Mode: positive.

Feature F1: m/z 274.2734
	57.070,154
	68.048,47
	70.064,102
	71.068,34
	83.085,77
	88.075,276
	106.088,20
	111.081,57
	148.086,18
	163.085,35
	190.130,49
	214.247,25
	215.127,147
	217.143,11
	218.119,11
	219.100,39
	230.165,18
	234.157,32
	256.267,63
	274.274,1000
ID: Composition C16H36NO2+; not identified further. (p = 0.98). Retention 25.2 min.
Possible structures (probability): Palmitic acid, CCCCCCCCCCCCCCCC(=O)O as [M+NH4]+ 30%; Lauryldiethanolamine, CCCCCCCCCCCCN(CCO)CCO as [M+H]+ 25%; none of these 45%
Annotated peaks: 274.274 C16H36NO2+ precursor; 111.081 C7H11O+ (C9H25NO lost); 88.075 C4H10NO+ (C12H26O lost); 83.085 C6H11+ (C10H25NO2 lost); 70.064 C4H8N+; 57.070 C4H9+

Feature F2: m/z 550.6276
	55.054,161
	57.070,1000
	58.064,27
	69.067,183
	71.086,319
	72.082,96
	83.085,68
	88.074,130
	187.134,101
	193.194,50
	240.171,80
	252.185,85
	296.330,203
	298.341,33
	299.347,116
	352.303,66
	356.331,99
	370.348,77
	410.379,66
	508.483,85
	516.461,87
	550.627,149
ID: Composition C38H80N+; not identified further. Likely class: Organonitrogen compounds. (p = 0.92). Retention 25.2 min.
Annotated peaks: 550.627 C38H80N+ precursor; 296.330 C20H42N+; 83.085 C6H11+; 71.086 C5H11+; 57.070 C4H9+; 55.054 C4H7+

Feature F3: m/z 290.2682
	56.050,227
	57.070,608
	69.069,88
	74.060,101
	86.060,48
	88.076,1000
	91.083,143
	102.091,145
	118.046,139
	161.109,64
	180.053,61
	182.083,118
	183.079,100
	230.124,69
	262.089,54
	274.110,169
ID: Composition C16H36NO3+; not identified further. (p = 1.00). Retention 25.4 min.
Annotated peaks: 102.091 C5H12NO+ (C11H24O2 lost); 88.076 C4H10NO+; 86.060 C4H8NO+; 74.060 C3H8NO+; 69.069 C5H9+; 57.070 C4H9+; 56.050 C3H6N+

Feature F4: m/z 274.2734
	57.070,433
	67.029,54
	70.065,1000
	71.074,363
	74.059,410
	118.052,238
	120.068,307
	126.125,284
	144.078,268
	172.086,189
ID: Ion C16H36NO2+, likely [M+H]+ of C16H35NO2; structure open. Likely class: Fatty Acyls. (p = 0.95). Retention 25.0 min.
Possible structures (probability): Lauryldiethanolamine, CCCCCCCCCCCCN(CCO)CCO as [M+H]+ 28%; Ethyl myristate, CCCCCCCCCCCCCC(=O)OCC as [M+NH4]+ 7%; none of these 65%
Annotated peaks: 70.065 C4H8N+; 57.070 C4H9+

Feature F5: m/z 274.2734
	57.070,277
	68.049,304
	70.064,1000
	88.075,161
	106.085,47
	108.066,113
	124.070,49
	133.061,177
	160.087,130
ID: Composition C16H36NO2+; not identified further. (p = 0.99). Retention 24.9 min.
Annotated peaks: 57.070 C4H9+

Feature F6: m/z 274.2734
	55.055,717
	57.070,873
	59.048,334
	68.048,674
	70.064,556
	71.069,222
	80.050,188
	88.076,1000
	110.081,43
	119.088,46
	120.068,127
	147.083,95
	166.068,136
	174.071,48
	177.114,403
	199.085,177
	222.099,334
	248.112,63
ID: Ion C16H36NO2+, likely [M+H]+ of C16H35NO2; structure open. (p = 0.93). Retention 25.4 min.
Possible structures (probability): Lauryldiethanolamine, CCCCCCCCCCCCN(CCO)CCO as [M+H]+ 44%; Palmitic acid, CCCCCCCCCCCCCCCC(=O)O as [M+NH4]+ 7%; none of these 49%
Annotated peaks: 88.076 C4H10NO+ (C12H26O lost); 70.064 C4H8N+; 57.070 C4H9+; 55.055 C4H7+

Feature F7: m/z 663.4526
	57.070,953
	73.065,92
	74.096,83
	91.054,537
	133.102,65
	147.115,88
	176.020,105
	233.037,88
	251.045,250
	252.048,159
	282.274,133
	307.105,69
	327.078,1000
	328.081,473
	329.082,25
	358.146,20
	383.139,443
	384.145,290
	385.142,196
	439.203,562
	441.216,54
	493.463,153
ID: Ion C42H64O4P+, likely [M+H]+ of C42H63O4P; structure open. Likely class: Organic phosphoric acids and derivatives. (p = 0.94). Retention 24.8 min.
Possible structures for C42H63O4P [M+H]+ (probability): Tris(2,4-di-tert-butylphenyl)phosphate, CC(C)(C)c1ccc(OP(=O)(Oc2ccc(C(C)(C)C)cc2C(C)(C)C)Oc2ccc(C(C)(C)C)cc2C(C)(C)C)c(C(C)(C)C)c1 46%; tris[2-(2,4,4-trimethylpentan-2-yl)phenyl] phosphate, CC(C)(C)CC(C)(C)c1ccccc1OP(=O)(Oc1ccccc1C(C)(C)CC(C)(C)C)Oc1ccccc1C(C)(C)CC(C)(C)C 5%; none of these 49%
Annotated peaks: 439.203 C26H32O4P+; 383.139 C22H24O4P+; 327.078 C18H16O4P+; 233.037 C12H10O3P+; 133.102 C10H13+; 91.054 C7H7+; 73.065 C4H9O+; 57.070 C4H9+

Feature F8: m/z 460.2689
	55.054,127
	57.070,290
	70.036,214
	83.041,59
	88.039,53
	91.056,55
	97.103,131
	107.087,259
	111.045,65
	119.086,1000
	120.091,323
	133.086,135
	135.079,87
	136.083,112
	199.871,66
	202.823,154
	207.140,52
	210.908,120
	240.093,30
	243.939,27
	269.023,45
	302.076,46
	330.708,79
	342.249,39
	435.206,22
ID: Composition C26H38NO6+; not identified further. (p = 0.94). Retention 25.7 min.
Annotated peaks: 135.079 C9H11O+; 119.086 C9H11+; 111.045 C6H7O2+; 88.039 C3H6NO2+; 57.070 C4H9+; 55.054 C4H7+

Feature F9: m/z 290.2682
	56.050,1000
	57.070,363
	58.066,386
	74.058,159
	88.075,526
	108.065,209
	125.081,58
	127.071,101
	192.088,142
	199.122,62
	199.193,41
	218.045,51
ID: Composition C16H36NO3+; not identified further. (p = 1.00). Retention 25.4 min.
Annotated peaks: 108.065 C3H10NO3+ (C13H26 lost); 88.075 C4H10NO+; 58.066 C3H8N+; 57.070 C4H9+; 56.050 C3H6N+

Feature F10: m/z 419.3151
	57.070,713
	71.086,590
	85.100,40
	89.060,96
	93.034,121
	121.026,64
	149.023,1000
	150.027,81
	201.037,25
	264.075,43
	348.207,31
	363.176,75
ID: Level 2: Diisononyl phthalate | C26H42O4 | [M+H]+ | CC(C)CCCCCCOC(=O)c1ccccc1C(=O)OCCCCCCC(C)C No standard was run, so an isomer is possible. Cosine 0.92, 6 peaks. Retention 24.9 min.
Annotated peaks: 149.023 C8H5O3+; 93.034 C6H5O+; 71.086 C5H11+; 57.070 C4H9+

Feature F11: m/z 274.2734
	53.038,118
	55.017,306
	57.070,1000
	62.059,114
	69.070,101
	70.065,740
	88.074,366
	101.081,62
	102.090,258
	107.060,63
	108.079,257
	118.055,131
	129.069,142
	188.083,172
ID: Composition C16H36NO2+; not identified further. (p = 0.99). Retention 25.1 min.
Possible structures (probability): Lauryldiethanolamine, CCCCCCCCCCCCN(CCO)CCO as [M+H]+ 16%; 2-[2-ethyldecyl(2-hydroxyethyl)amino]ethanol, CCCCCCCCC(CC)CN(CCO)CCO as [M+H]+ 5%; Palmitic acid, CCCCCCCCCCCCCCCC(=O)O as [M+NH4]+ 4%; none of these 75%
Annotated peaks: 70.065 C4H8N+; 69.070 C5H9+; 57.070 C4H9+; 55.017 C3H3O+; 53.038 C4H5+

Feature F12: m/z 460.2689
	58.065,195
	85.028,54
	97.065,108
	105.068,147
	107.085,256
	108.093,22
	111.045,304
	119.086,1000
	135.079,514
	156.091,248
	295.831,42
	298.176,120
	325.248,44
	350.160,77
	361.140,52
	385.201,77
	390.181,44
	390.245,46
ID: Composition C26H38NO6+; not identified further. (p = 0.97). Retention 25.3 min.
Annotated peaks: 385.201 C23H29O5+ (C3H9NO lost); 119.086 C9H11+; 107.085 C8H11+; 97.065 C6H9O+; 85.028 C4H5O2+; 58.065 C3H8N+

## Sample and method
Source: Tolypocladium inflatum
Instrument: 6545 Q-TOF LC/MS
Preparation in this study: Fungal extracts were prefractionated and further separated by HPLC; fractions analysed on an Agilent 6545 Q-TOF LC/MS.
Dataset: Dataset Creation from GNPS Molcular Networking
